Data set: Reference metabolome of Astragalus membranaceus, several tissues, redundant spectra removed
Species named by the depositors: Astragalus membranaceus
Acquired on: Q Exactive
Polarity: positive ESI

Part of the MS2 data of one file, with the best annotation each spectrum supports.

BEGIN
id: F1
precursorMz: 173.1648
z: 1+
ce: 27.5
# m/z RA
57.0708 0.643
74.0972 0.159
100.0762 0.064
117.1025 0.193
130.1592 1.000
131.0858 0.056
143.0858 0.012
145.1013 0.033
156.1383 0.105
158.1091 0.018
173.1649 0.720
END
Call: Likely formula C9H20N2O ([M+H]+, ion C9H21N2O+).
Peaks: 173.1649: C9H21N2O+ (precursor); 156.1383: C9H18NO+ (loss of NH3); 130.1592: C8H20N+ (loss of HNCO); 117.1025: C5H13N2O+ (loss of C4H8); 100.0762: C5H10NO+ (loss of C4H11N); 74.0972: C4H12N+ (loss of C5H9NO); 57.0708: C4H9+
Candidates for C9H20N2O [M+H]+, with the chance of each: 1,1-dibutylurea, CCCCN(CCCC)C(N)=O (26%); something else (74%)

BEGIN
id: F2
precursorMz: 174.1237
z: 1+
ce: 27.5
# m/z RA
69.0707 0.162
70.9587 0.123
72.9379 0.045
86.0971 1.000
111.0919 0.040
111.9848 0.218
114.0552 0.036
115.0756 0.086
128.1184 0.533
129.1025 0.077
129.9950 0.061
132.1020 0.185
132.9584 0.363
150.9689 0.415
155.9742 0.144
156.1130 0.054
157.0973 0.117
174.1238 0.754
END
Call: Likely formula C7H15N3O2 ([M+H]+, ion C7H16N3O2+).
Peaks: 174.1238: C7H16N3O2+ (precursor); 157.0973: C7H13N2O2+ (loss of NH3); 156.1130: C7H14N3O+ (loss of H2O); 132.1020: C6H14NO2+ (loss of CH2N2); 129.1025: C6H13N2O+ (loss of CH3NO); 128.1184: C6H14N3+ (loss of CH2O2); 115.0756: C6H11O2+ (loss of CH5N3); 111.0919: C6H11N2+ (loss of CH5NO2); 86.0971: C5H12N+ (loss of C2H4N2O2); 69.0707: C5H9+
Candidates for C7H15N3O2 [M+H]+, with the chance of each: N-amidino-isoleucine, CCC(C)C(NC(=N)N)C(=O)O (38%); N-amidino-leucine, CC(C)CC(NC(=N)N)C(=O)O (7%); something else (55%)

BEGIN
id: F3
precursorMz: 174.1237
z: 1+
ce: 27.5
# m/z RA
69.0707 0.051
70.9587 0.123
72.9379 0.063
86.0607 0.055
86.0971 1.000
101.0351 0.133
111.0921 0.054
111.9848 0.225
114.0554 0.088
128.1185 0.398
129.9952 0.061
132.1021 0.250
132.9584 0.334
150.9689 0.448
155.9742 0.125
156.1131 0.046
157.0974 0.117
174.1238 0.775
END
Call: Likely formula C7H15N3O2 ([M+H]+, ion C7H16N3O2+). Likely class: Carboxylic acids and derivatives.
Peaks: 174.1238: C7H16N3O2+ (precursor); 157.0974: C7H13N2O2+ (loss of NH3); 156.1131: C7H14N3O+ (loss of H2O); 132.1021: C6H14NO2+ (loss of CH2N2); 128.1185: C6H14N3+ (loss of CH2O2); 114.0554: C5H8NO2+ (loss of C2H8N2); 111.0921: C6H11N2+ (loss of CH5NO2); 101.0351: C3H5N2O2+ (loss of C4H11N); 86.0971: C5H12N+ (loss of C2H4N2O2); 86.0607: C4H8NO+ (loss of C3H8N2O); 69.0707: C5H9+
Candidates for C7H15N3O2 [M+H]+, with the chance of each: N-amidino-isoleucine, CCC(C)C(NC(=N)N)C(=O)O (38%); N-amidino-leucine, CC(C)CC(NC(=N)N)C(=O)O (7%); something else (55%)

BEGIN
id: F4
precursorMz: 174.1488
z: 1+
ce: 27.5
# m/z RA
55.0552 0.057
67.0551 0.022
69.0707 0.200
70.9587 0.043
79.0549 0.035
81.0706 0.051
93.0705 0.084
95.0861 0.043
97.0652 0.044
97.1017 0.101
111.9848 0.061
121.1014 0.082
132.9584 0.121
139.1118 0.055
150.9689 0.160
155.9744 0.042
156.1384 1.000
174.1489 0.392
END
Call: Likely formula C9H19NO2 ([M+H]+, ion C9H20NO2+).
Peaks: 174.1489: C9H20NO2+ (precursor); 156.1384: C9H18NO+ (loss of H2O); 139.1118: C9H15O+ (loss of H2O + NH3); 121.1014: C9H13+ (loss of 2 H2O + NH3); 97.1017: C7H13+ (loss of C2H7NO2); 97.0652: C6H9O+ (loss of C3H11NO); 95.0861: C7H11+ (loss of C2H9NO2); 93.0705: C7H9+ (loss of C2H11NO2); 81.0706: C6H9+ (loss of C3H11NO2); 69.0707: C5H9+; 55.0552: C4H7+
Candidates for C9H19NO2 [M+H]+, with the chance of each: 9-aminononanoic acid, NCCCCCCCCC(=O)O (49%); something else (51%)

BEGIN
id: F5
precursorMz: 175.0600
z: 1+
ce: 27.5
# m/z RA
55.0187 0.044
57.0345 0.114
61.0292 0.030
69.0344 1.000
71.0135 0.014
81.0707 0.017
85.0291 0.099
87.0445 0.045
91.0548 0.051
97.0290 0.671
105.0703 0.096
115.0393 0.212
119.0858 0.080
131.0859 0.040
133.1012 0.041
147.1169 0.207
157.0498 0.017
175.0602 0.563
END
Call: Composition C7H11O5+; not identified further.
Peaks: 175.0602: C7H11O5+ (precursor); 115.0393: C5H7O3+ (loss of C2H4O2); 97.0290: C5H5O2+ (loss of C2H6O3); 87.0445: C4H7O2+ (loss of C3H4O3); 85.0291: C4H5O2+ (loss of C3H6O3); 69.0344: C4H5O+; 57.0345: C3H5O+; 55.0187: C3H3O+
Candidates for C7H12O6 [M+H-H2O]+, with the chance of each: CC(=O)OC1C(CO)OC(O)C1O (10%); [(2R,3S,4R)-2,3,4-trihydroxy-5-oxopentyl] acetate, CC(=O)OCC(O)C(O)C(O)C=O (7%); CC(=O)OC1C(O)OC(CO)C1O (3%); something else (80%)

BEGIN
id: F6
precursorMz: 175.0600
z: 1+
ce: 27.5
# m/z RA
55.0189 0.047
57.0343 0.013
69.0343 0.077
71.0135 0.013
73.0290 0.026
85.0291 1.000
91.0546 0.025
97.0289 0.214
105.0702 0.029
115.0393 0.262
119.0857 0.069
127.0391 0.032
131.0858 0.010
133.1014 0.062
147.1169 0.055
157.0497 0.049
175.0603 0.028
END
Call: Composition C7H11O5+; not identified further.
Peaks: 175.0603: C7H11O5+ (precursor); 157.0497: C7H9O4+ (loss of H2O); 115.0393: C5H7O3+ (loss of C2H4O2); 97.0289: C5H5O2+ (loss of C2H6O3); 85.0291: C4H5O2+ (loss of C3H6O3); 69.0343: C4H5O+; 55.0189: C3H3O+

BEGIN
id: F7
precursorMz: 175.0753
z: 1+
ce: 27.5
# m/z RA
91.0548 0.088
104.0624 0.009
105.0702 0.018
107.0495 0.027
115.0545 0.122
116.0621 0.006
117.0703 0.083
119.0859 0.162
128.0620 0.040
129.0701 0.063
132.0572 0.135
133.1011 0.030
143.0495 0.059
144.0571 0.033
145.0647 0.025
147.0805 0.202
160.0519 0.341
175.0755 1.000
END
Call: Composition C11H11O2+; not identified further.
Peaks: 175.0755: C11H11O2+ (precursor); 160.0519: C10H8O2+•; 147.0805: C10H11O+ (loss of CO); 145.0647: C10H9O+ (loss of CH2O); 143.0495: C10H7O+ (loss of CH4O); 132.0572: C9H8O+•; 129.0701: C10H9+ (loss of CH2O2); 128.0620: C10H8+•; 119.0859: C9H11+ (loss of C2O2); 117.0703: C9H9+ (loss of C2H2O2); 115.0545: C9H7+ (loss of C2H4O2); 107.0495: C7H7O+ (loss of C4H4O); 105.0702: C8H9+ (loss of C3H2O2); 91.0548: C7H7+ (loss of C4H4O2)
Candidates for C11H12O3 [M+H-H2O]+, with the chance of each: 2-methoxy-6-[(E)-prop-1-enyl]benzoic acid, CC=Cc1cccc(OC)c1C(=O)O (8%); 5-methoxy-1,2-dihydronaphthalene-1,2-diol, COc1cccc2c1C=CC(O)C2O (6%); 4-hydroxy-5-methoxy-3,4-dihydro-2H-naphthalen-1-one, COc1cccc2c1C(O)CCC2=O (4%); Dehydrozingerone, COc1cc(C=CC(C)=O)ccc1O (4%); something else (78%)

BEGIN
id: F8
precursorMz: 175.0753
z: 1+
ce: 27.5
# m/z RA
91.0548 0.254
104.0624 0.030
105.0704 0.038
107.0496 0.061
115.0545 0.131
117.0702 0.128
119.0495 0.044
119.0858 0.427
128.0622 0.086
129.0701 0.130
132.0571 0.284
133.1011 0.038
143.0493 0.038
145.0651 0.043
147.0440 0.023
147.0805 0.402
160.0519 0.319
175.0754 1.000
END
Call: Composition C11H11O2+; not identified further.
Peaks: 175.0754: C11H11O2+ (precursor); 160.0519: C10H8O2+•; 147.0805: C10H11O+ (loss of CO); 147.0440: C9H7O2+ (loss of C2H4); 145.0651: C10H9O+ (loss of CH2O); 143.0493: C10H7O+ (loss of CH4O); 132.0571: C9H8O+•; 129.0701: C10H9+ (loss of CH2O2); 128.0622: C10H8+•; 119.0858: C9H11+ (loss of C2O2); 119.0495: C8H7O+ (loss of C3H4O); 117.0702: C9H9+ (loss of C2H2O2); 115.0545: C9H7+ (loss of C2H4O2); 107.0496: C7H7O+ (loss of C4H4O); 105.0704: C8H9+ (loss of C3H2O2); 91.0548: C7H7+ (loss of C4H4O2)
Candidates for C11H12O3 [M+H-H2O]+, with the chance of each: 2-methoxy-6-[(E)-prop-1-enyl]benzoic acid, CC=Cc1cccc(OC)c1C(=O)O (8%); 5-methoxy-1,2-dihydronaphthalene-1,2-diol, COc1cccc2c1C=CC(O)C2O (6%); 4-hydroxy-5-methoxy-3,4-dihydro-2H-naphthalen-1-one, COc1cccc2c1C(O)CCC2=O (4%); Dehydrozingerone, COc1cc(C=CC(C)=O)ccc1O (4%); something else (78%)

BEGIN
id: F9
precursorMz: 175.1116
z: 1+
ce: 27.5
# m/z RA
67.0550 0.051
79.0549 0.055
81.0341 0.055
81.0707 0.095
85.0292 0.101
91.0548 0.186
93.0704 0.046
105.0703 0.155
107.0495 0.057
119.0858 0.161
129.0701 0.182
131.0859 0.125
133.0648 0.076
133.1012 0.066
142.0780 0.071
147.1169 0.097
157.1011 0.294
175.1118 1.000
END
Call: Composition C12H15O+; not identified further.
Peaks: 175.1118: C12H15O+ (precursor); 157.1011: C12H13+ (loss of H2O); 147.1169: C11H15+ (loss of CO); 142.0780: C11H10+•; 133.1012: C10H13+ (loss of C2H2O); 133.0648: C9H9O+ (loss of C3H6); 131.0859: C10H11+ (loss of C2H4O); 129.0701: C10H9+ (loss of C2H6O); 119.0858: C9H11+ (loss of C3H4O); 107.0495: C7H7O+ (loss of C5H8); 105.0703: C8H9+ (loss of C4H6O); 93.0704: C7H9+ (loss of C5H6O); 91.0548: C7H7+ (loss of C5H8O); 81.0707: C6H9+ (loss of C6H6O); 81.0341: C5H5O+ (loss of C7H10); 79.0549: C6H7+ (loss of C6H8O); 67.0550: C5H7+

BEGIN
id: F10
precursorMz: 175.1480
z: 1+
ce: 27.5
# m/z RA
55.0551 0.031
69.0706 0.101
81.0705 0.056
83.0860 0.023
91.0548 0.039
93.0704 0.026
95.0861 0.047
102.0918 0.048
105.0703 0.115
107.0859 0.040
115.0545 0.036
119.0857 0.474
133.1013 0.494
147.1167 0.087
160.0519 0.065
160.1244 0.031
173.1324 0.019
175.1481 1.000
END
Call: Composition C13H19+; not identified further.
Peaks: 175.1481: C13H19+ (precursor); 147.1167: C11H15+ (loss of C2H4); 133.1013: C10H13+ (loss of C3H6); 119.0857: C9H11+ (loss of C4H8); 107.0859: C8H11+ (loss of C5H8); 105.0703: C8H9+ (loss of C5H10); 95.0861: C7H11+ (loss of C6H8); 93.0704: C7H9+ (loss of C6H10); 91.0548: C7H7+ (loss of C6H12); 83.0860: C6H11+ (loss of C7H8); 81.0705: C6H9+ (loss of C7H10); 69.0706: C5H9+; 55.0551: C4H7+
Candidates for C13H20O [M+H-H2O]+, with the chance of each: 2,5,5-trimethyl-1,3,6,7-tetrahydronaphthalen-2-ol, CC1(O)CC=C2C(=CCCC2(C)C)C1 (12%); CC1=CC2=CC(O)CC(C)(C)C2CC1 (in silico) (3%); something else (85%)

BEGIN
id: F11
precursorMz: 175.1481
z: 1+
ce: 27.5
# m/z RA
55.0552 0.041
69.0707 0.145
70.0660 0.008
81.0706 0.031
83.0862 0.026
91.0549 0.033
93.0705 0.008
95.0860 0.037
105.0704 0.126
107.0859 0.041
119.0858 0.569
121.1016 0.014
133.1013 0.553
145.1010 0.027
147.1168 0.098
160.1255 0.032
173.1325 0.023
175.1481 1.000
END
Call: Composition C13H19+; not identified further.
Peaks: 175.1481: C13H19+ (precursor); 147.1168: C11H15+ (loss of C2H4); 145.1010: C11H13+ (loss of C2H6); 133.1013: C10H13+ (loss of C3H6); 119.0858: C9H11+ (loss of C4H8); 107.0859: C8H11+ (loss of C5H8); 105.0704: C8H9+ (loss of C5H10); 95.0860: C7H11+ (loss of C6H8); 91.0549: C7H7+ (loss of C6H12); 83.0862: C6H11+ (loss of C7H8); 81.0706: C6H9+ (loss of C7H10); 69.0707: C5H9+; 55.0552: C4H7+
Candidates for C13H20O [M+H-H2O]+, with the chance of each: 2,5,5-trimethyl-1,3,6,7-tetrahydronaphthalen-2-ol, CC1(O)CC=C2C(=CCCC2(C)C)C1 (12%); CC1=CC2=CC(O)CC(C)(C)C2CC1 (in silico) (3%); something else (85%)

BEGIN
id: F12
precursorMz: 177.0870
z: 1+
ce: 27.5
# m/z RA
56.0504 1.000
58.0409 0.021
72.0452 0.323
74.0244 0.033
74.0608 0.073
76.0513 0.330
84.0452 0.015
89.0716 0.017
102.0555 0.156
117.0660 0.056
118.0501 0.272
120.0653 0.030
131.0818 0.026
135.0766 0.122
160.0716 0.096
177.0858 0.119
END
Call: Likely formula C6H12N2O4 ([M+H]+, ion C6H13N2O4+).
Peaks: 177.0858: C6H13N2O4+ (precursor); 135.0766: C4H11N2O3+ (loss of C2H2O); 118.0501: C4H8NO3+ (loss of C2H5NO); 117.0660: C4H9N2O2+ (loss of C2H4O2); 102.0555: C4H8NO2+ (loss of C2H5NO2); 74.0608: C3H8NO+; 72.0452: C3H6NO+; 56.0504: C3H6N+

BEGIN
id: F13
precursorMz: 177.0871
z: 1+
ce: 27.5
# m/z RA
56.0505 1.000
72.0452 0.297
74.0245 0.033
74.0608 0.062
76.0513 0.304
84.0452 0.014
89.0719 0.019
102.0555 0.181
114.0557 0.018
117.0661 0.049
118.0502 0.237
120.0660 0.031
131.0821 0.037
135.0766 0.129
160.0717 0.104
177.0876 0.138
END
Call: Likely formula C6H12N2O4 ([M+H]+, ion C6H13N2O4+). Likely class: Carboxylic acids and derivatives.
Peaks: 177.0876: C6H13N2O4+ (precursor); 135.0766: C4H11N2O3+ (loss of C2H2O); 118.0502: C4H8NO3+ (loss of C2H5NO); 117.0661: C4H9N2O2+ (loss of C2H4O2); 102.0555: C4H8NO2+ (loss of C2H5NO2); 74.0608: C3H8NO+; 72.0452: C3H6NO+; 56.0505: C3H6N+

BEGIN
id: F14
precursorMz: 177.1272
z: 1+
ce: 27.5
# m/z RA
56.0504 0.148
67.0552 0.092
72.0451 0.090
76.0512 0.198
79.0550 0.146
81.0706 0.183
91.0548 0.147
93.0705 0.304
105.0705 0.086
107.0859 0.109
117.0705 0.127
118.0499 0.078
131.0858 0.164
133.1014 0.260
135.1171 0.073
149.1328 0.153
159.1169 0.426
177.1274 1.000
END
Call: Composition C12H17O+; not identified further.
Peaks: 177.1274: C12H17O+ (precursor); 159.1169: C12H15+ (loss of H2O); 149.1328: C11H17+ (loss of CO); 135.1171: C10H15+ (loss of C2H2O); 133.1014: C10H13+ (loss of C2H4O); 131.0858: C10H11+ (loss of C2H6O); 117.0705: C9H9+ (loss of C3H8O); 107.0859: C8H11+ (loss of C4H6O); 105.0705: C8H9+ (loss of C4H8O); 93.0705: C7H9+ (loss of C5H8O); 91.0548: C7H7+ (loss of C5H10O); 81.0706: C6H9+ (loss of C6H8O); 79.0550: C6H7+ (loss of C6H10O); 67.0552: C5H7+

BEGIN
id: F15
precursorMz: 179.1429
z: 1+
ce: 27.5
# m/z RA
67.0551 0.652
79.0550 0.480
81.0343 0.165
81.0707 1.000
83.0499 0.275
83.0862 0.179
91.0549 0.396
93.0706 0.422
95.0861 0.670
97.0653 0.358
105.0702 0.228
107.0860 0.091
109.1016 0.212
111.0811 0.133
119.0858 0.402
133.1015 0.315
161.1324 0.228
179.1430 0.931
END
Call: Composition C12H19O+; not identified further.
Peaks: 179.1430: C12H19O+ (precursor); 161.1324: C12H17+ (loss of H2O); 133.1015: C10H13+ (loss of C2H6O); 119.0858: C9H11+ (loss of C3H8O); 111.0811: C7H11O+ (loss of C5H8); 109.1016: C8H13+ (loss of C4H6O); 107.0860: C8H11+ (loss of C4H8O); 105.0702: C8H9+ (loss of C4H10O); 97.0653: C6H9O+ (loss of C6H10); 95.0861: C7H11+ (loss of C5H8O); 93.0706: C7H9+ (loss of C5H10O); 91.0549: C7H7+ (loss of C5H12O); 83.0862: C6H11+ (loss of C6H8O); 83.0499: C5H7O+ (loss of C7H12); 81.0707: C6H9+ (loss of C6H10O); 81.0343: C5H5O+ (loss of C7H14); 79.0550: C6H7+; 67.0551: C5H7+

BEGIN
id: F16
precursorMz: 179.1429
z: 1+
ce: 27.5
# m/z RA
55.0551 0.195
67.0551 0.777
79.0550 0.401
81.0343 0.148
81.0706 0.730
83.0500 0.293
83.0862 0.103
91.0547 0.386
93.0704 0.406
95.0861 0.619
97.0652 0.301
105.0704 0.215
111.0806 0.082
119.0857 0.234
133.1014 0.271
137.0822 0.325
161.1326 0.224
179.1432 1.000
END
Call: Composition C12H19O+; not identified further.
Peaks: 179.1432: C12H19O+ (precursor); 161.1326: C12H17+ (loss of H2O); 133.1014: C10H13+ (loss of C2H6O); 119.0857: C9H11+ (loss of C3H8O); 111.0806: C7H11O+ (loss of C5H8); 105.0704: C8H9+ (loss of C4H10O); 97.0652: C6H9O+ (loss of C6H10); 95.0861: C7H11+ (loss of C5H8O); 93.0704: C7H9+ (loss of C5H10O); 91.0547: C7H7+ (loss of C5H12O); 83.0862: C6H11+ (loss of C6H8O); 83.0500: C5H7O+ (loss of C7H12); 81.0706: C6H9+ (loss of C6H10O); 81.0343: C5H5O+ (loss of C7H14); 79.0550: C6H7+; 67.0551: C5H7+; 55.0551: C4H7+

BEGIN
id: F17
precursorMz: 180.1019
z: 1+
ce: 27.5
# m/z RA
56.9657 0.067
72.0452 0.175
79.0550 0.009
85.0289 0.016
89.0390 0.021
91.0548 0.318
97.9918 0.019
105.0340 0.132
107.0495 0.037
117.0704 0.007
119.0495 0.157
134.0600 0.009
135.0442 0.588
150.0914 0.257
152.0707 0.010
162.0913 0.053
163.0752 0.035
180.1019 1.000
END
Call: Likely formula C10H13NO2 ([M+H]+, ion C10H14NO2+). Likely class: Benzene and substituted derivatives.
Peaks: 180.1019: C10H14NO2+ (precursor); 163.0752: C10H11O2+ (loss of NH3); 162.0913: C10H12NO+ (loss of H2O); 150.0914: C9H12NO+ (loss of CH2O); 135.0442: C8H7O2+ (loss of C2H7N); 119.0495: C8H7O+ (loss of C2H7NO); 107.0495: C7H7O+ (loss of C3H7NO); 105.0340: C7H5O+ (loss of C3H9NO); 91.0548: C7H7+ (loss of C3H7NO2); 72.0452: C3H6NO+

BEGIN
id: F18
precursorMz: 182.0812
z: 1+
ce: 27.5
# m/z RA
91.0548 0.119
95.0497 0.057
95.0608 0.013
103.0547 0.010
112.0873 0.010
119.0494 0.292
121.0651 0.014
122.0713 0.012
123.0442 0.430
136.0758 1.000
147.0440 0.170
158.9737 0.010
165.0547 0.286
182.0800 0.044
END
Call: Level 2: Tyrosine | C9H11NO3 | [M+H]+ | NC(Cc1ccc(O)cc1)C(=O)O Regioisomers cannot be ruled out by MS2.
Peaks: 182.0800: C9H12NO3+ (precursor); 165.0547: C9H9O3+ (loss of NH3); 147.0440: C9H7O2+ (loss of H2O + NH3); 136.0758: C8H10NO+ (loss of CH2O2); 123.0442: C7H7O2+ (loss of C2H5NO); 119.0494: C8H7O+ (loss of CH5NO2); 95.0497: C6H7O+ (loss of C3H5NO2); 91.0548: C7H7+ (loss of C2H5NO3)

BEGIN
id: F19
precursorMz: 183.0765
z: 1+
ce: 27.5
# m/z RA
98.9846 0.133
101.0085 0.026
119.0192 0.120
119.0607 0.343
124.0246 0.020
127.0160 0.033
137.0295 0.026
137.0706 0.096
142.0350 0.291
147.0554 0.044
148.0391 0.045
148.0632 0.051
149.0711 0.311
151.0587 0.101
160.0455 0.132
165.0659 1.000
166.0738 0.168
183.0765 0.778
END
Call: Likely formula C8H10N2O3 ([M+H]+, ion C8H11N2O3+).
Peaks: 183.0765: C8H11N2O3+ (precursor); 166.0738: C8H10N2O2+•; 165.0659: C8H9N2O2+ (loss of H2O); 148.0391: C8H6NO2+ (loss of H2O + NH3); 147.0554: C8H7N2O+ (loss of 2 H2O); 137.0706: C7H9N2O+ (loss of CH2O2); 119.0607: C7H7N2+ (loss of CH2O2 + H2O)

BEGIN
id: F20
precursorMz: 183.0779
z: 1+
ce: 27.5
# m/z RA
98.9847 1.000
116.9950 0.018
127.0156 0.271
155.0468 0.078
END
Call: Triethyl phosphate, CCOP(=O)(OCC)OCC; C6H15O4P, [M+H]+. No standard was run.
Peaks: 155.0468: C4H12O4P+ (loss of C2H4); 127.0156: C2H8O4P+ (loss of C4H8); 98.9847: H4O4P+ (loss of C6H12)
Candidates for C6H15O4P [M+H]+, with the chance of each: Triethyl phosphate, CCOP(=O)(OCC)OCC (98%); something else (2%)

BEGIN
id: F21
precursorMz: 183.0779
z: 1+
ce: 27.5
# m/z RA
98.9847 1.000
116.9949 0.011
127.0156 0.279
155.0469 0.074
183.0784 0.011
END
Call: Triethyl phosphate, CCOP(=O)(OCC)OCC; C6H15O4P, [M+H]+. No standard was run.
Peaks: 183.0784: C6H16O4P+ (precursor); 155.0469: C4H12O4P+ (loss of C2H4); 127.0156: C2H8O4P+ (loss of C4H8); 98.9847: H4O4P+ (loss of C6H12)
Candidates for C6H15O4P [M+H]+, with the chance of each: Triethyl phosphate, CCOP(=O)(OCC)OCC (98%); something else (2%)

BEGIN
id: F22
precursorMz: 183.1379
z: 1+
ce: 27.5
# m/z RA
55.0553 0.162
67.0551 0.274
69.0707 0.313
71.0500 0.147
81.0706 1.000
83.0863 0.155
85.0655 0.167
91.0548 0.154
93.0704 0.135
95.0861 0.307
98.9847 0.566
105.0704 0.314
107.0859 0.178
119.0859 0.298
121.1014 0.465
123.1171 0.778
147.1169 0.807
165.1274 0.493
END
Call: Composition C11H19O2+; not identified further.
Peaks: 165.1274: C11H17O+ (loss of H2O); 147.1169: C11H15+ (loss of 2 H2O); 123.1171: C9H15+ (loss of C2H4O2); 121.1014: C9H13+ (loss of C2H6O2); 119.0859: C9H11+ (loss of C2H8O2); 107.0859: C8H11+ (loss of C3H8O2); 105.0704: C8H9+ (loss of C3H10O2); 95.0861: C7H11+ (loss of C4H8O2); 93.0704: C7H9+ (loss of C4H10O2); 91.0548: C7H7+ (loss of C4H12O2); 85.0655: C5H9O+ (loss of C6H10O); 83.0863: C6H11+; 81.0706: C6H9+; 71.0500: C4H7O+; 69.0707: C5H9+; 67.0551: C5H7+; 55.0553: C4H7+
Candidates, with the chance of each: 6-(3-hexenyl)tetrahydro-2H-pyran-2-one, CCC=CCCC1CCCC(=O)O1 as [M+H]+ (11%); CC(O)CCCCCC1CCC(=O)O1 as [M+H-H2O]+ (in silico) (8%); 4-Hydroxy-4-methyl-7-decenoic acid gamma-lactone, CCC=CCCC1(C)CCC(=O)O1 as [M+H]+ (3%); something else (78%)

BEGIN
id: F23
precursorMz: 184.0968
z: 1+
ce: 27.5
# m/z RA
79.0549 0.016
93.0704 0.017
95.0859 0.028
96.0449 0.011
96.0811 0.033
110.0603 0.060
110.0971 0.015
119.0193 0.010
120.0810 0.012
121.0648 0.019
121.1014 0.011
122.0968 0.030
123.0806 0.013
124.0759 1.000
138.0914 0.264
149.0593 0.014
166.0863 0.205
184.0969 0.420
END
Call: Likely formula C9H13NO3 ([M+H]+, ion C9H14NO3+).
Peaks: 184.0969: C9H14NO3+ (precursor); 166.0863: C9H12NO2+ (loss of H2O); 138.0914: C8H12NO+ (loss of CH2O2); 124.0759: C7H10NO+ (loss of C2H4O2); 110.0603: C6H8NO+ (loss of C3H6O2)
Candidates for C9H13NO3 [M+H]+, with the chance of each: CC1(C)OC(=O)C2C(=O)NCCC21 (7%); O=C(O)CC12CCCN1C(=O)CC2 (in silico) (4%); something else (89%)

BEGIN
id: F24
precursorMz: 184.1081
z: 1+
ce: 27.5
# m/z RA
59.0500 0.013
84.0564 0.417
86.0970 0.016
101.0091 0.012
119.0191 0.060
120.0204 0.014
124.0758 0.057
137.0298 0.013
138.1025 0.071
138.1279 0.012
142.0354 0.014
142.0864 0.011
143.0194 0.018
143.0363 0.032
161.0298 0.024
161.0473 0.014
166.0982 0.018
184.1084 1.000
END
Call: Likely formula C8H13N3O2 ([M+H]+, ion C8H14N3O2+).
Peaks: 184.1084: C8H14N3O2+ (precursor); 166.0982: C8H12N3O+ (loss of H2O); 138.1025: C7H12N3+ (loss of CH2O2); 124.0758: C7H10NO+ (loss of CH4N2O); 84.0564: C3H6N3+

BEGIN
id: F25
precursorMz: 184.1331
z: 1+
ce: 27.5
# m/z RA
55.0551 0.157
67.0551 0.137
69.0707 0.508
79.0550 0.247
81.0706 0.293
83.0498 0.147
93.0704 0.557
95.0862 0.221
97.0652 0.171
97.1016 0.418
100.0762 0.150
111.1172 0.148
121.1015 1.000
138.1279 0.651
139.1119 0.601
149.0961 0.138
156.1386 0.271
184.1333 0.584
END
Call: Composition C10H18NO2+; not identified further.
Peaks: 184.1333: C10H18NO2+ (precursor); 156.1386: C9H18NO+ (loss of CO); 149.0961: C10H13O+ (loss of H2O + NH3); 139.1119: C9H15O+ (loss of CH3NO); 138.1279: C9H16N+ (loss of CH2O2); 121.1015: C9H13+ (loss of CH5NO2); 111.1172: C8H15+ (loss of C2H3NO2); 100.0762: C5H10NO+ (loss of C5H8O); 97.1016: C7H13+ (loss of C3H5NO2); 97.0652: C6H9O+ (loss of C4H9NO); 95.0862: C7H11+ (loss of C3H7NO2); 93.0704: C7H9+ (loss of C3H9NO2); 83.0498: C5H7O+; 81.0706: C6H9+; 79.0550: C6H7+; 69.0707: C5H9+; 67.0551: C5H7+; 55.0551: C4H7+
Candidates, with the chance of each: azacycloundecane-2,11-dione, O=C1CCCCCCCCC(=O)N1 as [M+H]+ (8%); 10-amino-10-oxodecanoic acid, NC(=O)CCCCCCCCC(=O)O as [M+H-H2O]+ (5%); something else (87%)

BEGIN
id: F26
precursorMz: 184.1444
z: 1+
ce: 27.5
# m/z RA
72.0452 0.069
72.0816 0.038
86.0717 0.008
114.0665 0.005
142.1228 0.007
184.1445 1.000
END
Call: Likely formula C9H17N3O ([M+H]+, ion C9H18N3O+).
Peaks: 184.1445: C9H18N3O+ (precursor); 142.1228: C8H16NO+ (loss of CH2N2); 114.0665: C4H8N3O+ (loss of C5H10); 86.0717: C3H8N3+ (loss of C6H10O); 72.0816: C4H10N+; 72.0452: C3H6NO+
Candidates for C9H17N3O [M+H]+, with the chance of each: 4-ethyl-3-(3-methylbutyl)-4H-triazol-5-one, CCC1C(=O)N=NN1CCC(C)C (7%); CCN(CC)C(=O)N1C=CNCC1 (in silico) (6%); something else (87%)

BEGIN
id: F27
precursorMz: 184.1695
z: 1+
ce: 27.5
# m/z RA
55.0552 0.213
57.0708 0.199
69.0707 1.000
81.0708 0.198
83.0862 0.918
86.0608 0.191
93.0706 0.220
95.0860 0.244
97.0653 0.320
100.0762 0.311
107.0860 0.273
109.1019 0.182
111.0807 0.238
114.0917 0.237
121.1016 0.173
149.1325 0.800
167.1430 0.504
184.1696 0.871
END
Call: Composition C11H22NO+; not identified further.
Peaks: 184.1696: C11H22NO+ (precursor); 167.1430: C11H19O+ (loss of NH3); 149.1325: C11H17+ (loss of H2O + NH3); 121.1016: C9H13+ (loss of C2H9NO); 114.0917: C6H12NO+ (loss of C5H10); 111.0807: C7H11O+ (loss of C4H11N); 109.1019: C8H13+ (loss of C3H9NO); 107.0860: C8H11+ (loss of C3H11NO); 100.0762: C5H10NO+ (loss of C6H12); 97.0653: C6H9O+ (loss of C5H13N); 95.0860: C7H11+ (loss of C4H11NO); 93.0706: C7H9+ (loss of C4H13NO); 86.0608: C4H8NO+ (loss of C7H14); 83.0862: C6H11+; 81.0708: C6H9+; 69.0707: C5H9+; 57.0708: C4H9+; 55.0552: C4H7+
Candidates for C11H23NO2 [M+H-H2O]+, with the chance of each: 3-hydroxyundecanamide, CCCCCCCCC(O)CC(N)=O (23%); something else (77%)

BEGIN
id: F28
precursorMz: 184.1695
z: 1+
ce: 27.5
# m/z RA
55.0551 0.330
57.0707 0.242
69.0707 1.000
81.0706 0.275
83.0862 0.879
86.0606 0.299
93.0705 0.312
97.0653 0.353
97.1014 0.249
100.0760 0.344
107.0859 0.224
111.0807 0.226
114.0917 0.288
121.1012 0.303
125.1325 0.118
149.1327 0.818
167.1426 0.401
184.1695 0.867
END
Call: Composition C11H22NO+; not identified further.
Peaks: 184.1695: C11H22NO+ (precursor); 167.1426: C11H19O+ (loss of NH3); 149.1327: C11H17+ (loss of H2O + NH3); 125.1325: C9H17+ (loss of C2H5NO); 121.1012: C9H13+ (loss of C2H9NO); 114.0917: C6H12NO+ (loss of C5H10); 111.0807: C7H11O+ (loss of C4H11N); 107.0859: C8H11+ (loss of C3H11NO); 100.0760: C5H10NO+ (loss of C6H12); 97.1014: C7H13+ (loss of C4H9NO); 97.0653: C6H9O+ (loss of C5H13N); 93.0705: C7H9+ (loss of C4H13NO); 86.0606: C4H8NO+ (loss of C7H14); 83.0862: C6H11+; 81.0706: C6H9+; 69.0707: C5H9+; 57.0707: C4H9+; 55.0551: C4H7+
Candidates for C11H23NO2 [M+H-H2O]+, with the chance of each: 3-hydroxyundecanamide, CCCCCCCCC(O)CC(N)=O (23%); something else (77%)

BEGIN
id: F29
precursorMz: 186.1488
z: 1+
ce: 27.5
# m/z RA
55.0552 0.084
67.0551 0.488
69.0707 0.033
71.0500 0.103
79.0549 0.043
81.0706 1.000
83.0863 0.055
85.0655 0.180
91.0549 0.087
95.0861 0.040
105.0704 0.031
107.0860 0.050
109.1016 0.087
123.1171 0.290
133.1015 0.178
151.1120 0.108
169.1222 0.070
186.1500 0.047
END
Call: Composition C10H20NO2+; not identified further.
Peaks: 186.1500: C10H20NO2+ (precursor); 169.1222: C10H17O2+ (loss of NH3); 151.1120: C10H15O+ (loss of H2O + NH3); 133.1015: C10H13+ (loss of 2 H2O + NH3); 123.1171: C9H15+ (loss of CH5NO2); 109.1016: C8H13+ (loss of C2H7NO2); 107.0860: C8H11+ (loss of C2H9NO2); 95.0861: C7H11+ (loss of C3H9NO2); 91.0549: C7H7+ (loss of C3H13NO2); 85.0655: C5H9O+; 83.0863: C6H11+; 81.0706: C6H9+; 79.0549: C6H7+; 71.0500: C4H7O+; 67.0551: C5H7+; 55.0552: C4H7+
